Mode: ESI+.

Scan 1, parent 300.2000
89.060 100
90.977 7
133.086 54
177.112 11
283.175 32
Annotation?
Hexaethylene glycol, OCCOCCOCCOCCOCCOCCO or a close isomer (C12H26O7, [M+NH4]+). It comes off at 11.7 min.
Peak assignments: 283.175 C12H27O7+ (NH3 lost) | 133.086 C6H13O3+ | 89.060 C4H9O2+
Ranked candidates for C12H26O7 [M+NH4]+: Hexaethylene glycol, OCCOCCOCCOCCOCCOCCO (47%) | none of these (53%)

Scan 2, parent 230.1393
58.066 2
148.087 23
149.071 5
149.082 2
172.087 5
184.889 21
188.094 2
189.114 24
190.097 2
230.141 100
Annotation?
The ion is C12H16N5+. It comes off at 11.8 min.
Peak assignments: 230.141 precursor | 189.114 C10H13N4+ (C2H3N lost) | 188.094 C9H10N5+ (C3H6 lost) | 172.087 C10H10N3+ (C2H6N2 lost) | 149.082 C7H9N4+ (C5H7N lost) | 148.087 C8H10N3+ (C4H6N2 lost) | 58.066 C3H8N+

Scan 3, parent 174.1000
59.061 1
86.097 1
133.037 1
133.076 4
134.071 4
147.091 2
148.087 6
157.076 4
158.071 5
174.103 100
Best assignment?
The ion is C10H12N3+. It comes off at 11.8 min.
Peak assignments: 174.103 precursor | 158.071 C9H8N3+ (CH4 lost) | 157.076 C10H9N2+ (NH3 lost) | 148.087 C8H10N3+ (C2H2 lost) | 147.091 C9H11N2+ (HCN lost) | 134.071 C7H8N3+ (C3H4 lost) | 133.076 C8H9N2+ (C2H3N lost) | 59.061 C2H7N2+

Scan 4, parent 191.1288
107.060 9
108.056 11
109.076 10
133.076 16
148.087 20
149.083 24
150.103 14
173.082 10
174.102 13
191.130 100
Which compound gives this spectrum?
The ion is C10H15N4+. It comes off at 11.8 min.
Peak assignments: 191.130 precursor | 174.102 C10H12N3+ (NH3 lost) | 150.103 C8H12N3+ (C2H3N lost) | 149.083 C7H9N4+ (C3H6 lost) | 148.087 C8H10N3+ (C2H5N lost) | 133.076 C8H9N2+ (C2H6N2 lost) | 109.076 C6H9N2+ (C4H6N2 lost) | 108.056 C5H6N3+ (C5H9N lost) | 107.060 C6H7N2+ (C4H8N2 lost)

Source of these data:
Source: Homo sapiens
MS platform: Q Exactive
Extract: 80% methanol
Material: saliva
Time: 16:00 h
Title: SEED - Saliva Dataset
